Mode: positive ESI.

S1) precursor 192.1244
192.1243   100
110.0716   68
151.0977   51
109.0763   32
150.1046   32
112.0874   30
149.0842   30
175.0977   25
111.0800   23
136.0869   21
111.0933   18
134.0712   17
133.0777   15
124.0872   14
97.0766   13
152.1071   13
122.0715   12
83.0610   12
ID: Ion formula C9H14N5+; adduct and structure open. RT = 408 s.
Peak formulas, by exact mass: 83.0610 C4H7N2+; 97.0766 C5H9N2+ (C4H5N3 lost); 109.0763 C6H9N2+ (C3H5N3 lost); 110.0716 C5H8N3+ (C4H6N2 lost); 112.0874 C5H10N3+ (C4H4N2 lost); 122.0715 C6H8N3+ (C3H6N2 lost); 124.0872 C6H10N3+ (C3H4N2 lost); 134.0712 C7H8N3+ (C2H6N2 lost); 136.0869 C7H10N3+ (C2H4N2 lost); 151.0977 C7H11N4+ (C2H3N lost); 175.0977 C9H11N4+ (NH3 lost); 192.1243 C9H14N5+ precursor

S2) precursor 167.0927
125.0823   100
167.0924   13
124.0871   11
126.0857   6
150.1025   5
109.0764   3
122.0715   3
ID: Likely formula C7H10N4O ([M+H]+, ion C7H11N4O+). Class: Organonitrogen compounds. RT = 418 s.
Peak formulas, by exact mass: 124.0871 C6H10N3+ (HNCO lost); 125.0823 C5H9N4+ (C2H2O lost); 167.0924 C7H11N4O+ precursor
Ranked candidates for C7H10N4O [M+H]+: CC(=O)Nc1nc(C)nc(C)n1 (in silico): 0.06; CC(=O)Nc1nnc(C)c(C)n1 (in silico): 0.05; N-[6-(methylamino)pyrimidin-4-yl]acetamide, CNc1cc(NC(C)=O)ncn1: 0.04; not listed: 0.85

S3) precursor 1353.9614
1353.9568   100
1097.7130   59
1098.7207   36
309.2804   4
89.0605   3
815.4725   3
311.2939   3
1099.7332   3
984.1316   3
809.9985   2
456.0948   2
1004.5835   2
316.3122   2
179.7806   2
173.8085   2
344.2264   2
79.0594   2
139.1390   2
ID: No confident match or formula. RT = 422 s

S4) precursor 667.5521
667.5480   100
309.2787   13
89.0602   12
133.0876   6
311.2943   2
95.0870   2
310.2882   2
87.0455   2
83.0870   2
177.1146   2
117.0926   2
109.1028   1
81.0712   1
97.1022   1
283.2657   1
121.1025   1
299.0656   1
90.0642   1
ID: Not annotated. RT = 435 s

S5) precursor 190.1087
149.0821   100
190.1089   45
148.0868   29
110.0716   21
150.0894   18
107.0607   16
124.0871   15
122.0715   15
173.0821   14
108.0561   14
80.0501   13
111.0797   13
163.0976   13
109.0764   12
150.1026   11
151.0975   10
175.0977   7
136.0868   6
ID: Ion formula C9H12N5+; adduct and structure open. RT = 438 s.
Peak formulas, by exact mass: 80.0501 C5H6N+; 107.0607 C6H7N2+ (C3H5N3 lost); 108.0561 C5H6N3+ (C4H6N2 lost); 109.0764 C6H9N2+ (C3H3N3 lost); 110.0716 C5H8N3+ (C4H4N2 lost); 122.0715 C6H8N3+ (C3H4N2 lost); 124.0871 C6H10N3+ (C3H2N2 lost); 136.0868 C7H10N3+ (C2H2N2 lost); 148.0868 C8H10N3+ (CH2N2 lost); 149.0821 C7H9N4+ (C2H3N lost); 150.0894 C7H10N4+•; 150.1026 C8H12N3+ (CN2 lost); 151.0975 C7H11N4+ (C2HN lost); 163.0976 C8H11N4+ (HCN lost); 173.0821 C9H9N4+ (NH3 lost); 190.1089 C9H12N5+ precursor

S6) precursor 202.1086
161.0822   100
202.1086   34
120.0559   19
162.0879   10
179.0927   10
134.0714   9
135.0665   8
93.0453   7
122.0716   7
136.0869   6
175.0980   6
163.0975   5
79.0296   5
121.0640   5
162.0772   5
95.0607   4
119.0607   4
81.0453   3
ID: Ion formula C10H12N5+; adduct and structure open. RT = 443 s.
Peak formulas, by exact mass: 79.0296 C4H3N2+; 93.0453 C5H5N2+; 95.0607 C5H7N2+; 120.0559 C6H6N3+ (C4H6N2 lost); 122.0716 C6H8N3+ (C4H4N2 lost); 134.0714 C7H8N3+ (C3H4N2 lost); 136.0869 C7H10N3+ (C3H2N2 lost); 161.0822 C8H9N4+ (C2H3N lost); 162.0772 C7H8N5+ (C3H4 lost); 163.0975 C8H11N4+ (C2HN lost); 175.0980 C9H11N4+ (HCN lost); 202.1086 C10H12N5+ precursor

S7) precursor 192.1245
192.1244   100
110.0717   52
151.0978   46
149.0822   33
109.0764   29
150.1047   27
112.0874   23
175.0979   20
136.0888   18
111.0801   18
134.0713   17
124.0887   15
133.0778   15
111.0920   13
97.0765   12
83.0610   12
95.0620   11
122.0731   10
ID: Ion formula C9H14N5+; adduct and structure open. RT = 449 s.
Peak formulas, by exact mass: 83.0610 C4H7N2+; 97.0765 C5H9N2+ (C4H5N3 lost); 109.0764 C6H9N2+ (C3H5N3 lost); 110.0717 C5H8N3+ (C4H6N2 lost); 111.0920 C6H11N2+ (C3H3N3 lost); 112.0874 C5H10N3+ (C4H4N2 lost); 134.0713 C7H8N3+ (C2H6N2 lost); 149.0822 C7H9N4+ (C2H5N lost); 151.0978 C7H11N4+ (C2H3N lost); 175.0979 C9H11N4+ (NH3 lost); 192.1244 C9H14N5+ precursor

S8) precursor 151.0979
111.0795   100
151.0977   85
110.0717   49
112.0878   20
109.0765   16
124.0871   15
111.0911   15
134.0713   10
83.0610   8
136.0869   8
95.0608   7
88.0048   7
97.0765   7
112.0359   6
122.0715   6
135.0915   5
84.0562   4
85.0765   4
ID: Ion formula C7H11N4+; adduct and structure open. RT = 456 s.
Peak formulas, by exact mass: 83.0610 C4H7N2+ (C3H4N2 lost); 95.0608 C5H7N2+ (C2H4N2 lost); 97.0765 C5H9N2+ (C2H2N2 lost); 109.0765 C6H9N2+ (CH2N2 lost); 110.0717 C5H8N3+ (C2H3N lost); 111.0911 C6H11N2+ (CN2 lost); 112.0878 C5H10N3+ (C2HN lost); 122.0715 C6H8N3+ (CH3N lost); 124.0871 C6H10N3+ (HCN lost); 134.0713 C7H8N3+ (NH3 lost); 151.0977 C7H11N4+ precursor

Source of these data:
Listed for the study as a whole: Homo sapiens, environmental samples
Mass spectrometer: Orbitrap (Q-Exactive)
Preparation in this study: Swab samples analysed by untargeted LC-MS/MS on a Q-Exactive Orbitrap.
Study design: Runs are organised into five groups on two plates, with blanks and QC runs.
Material: swab
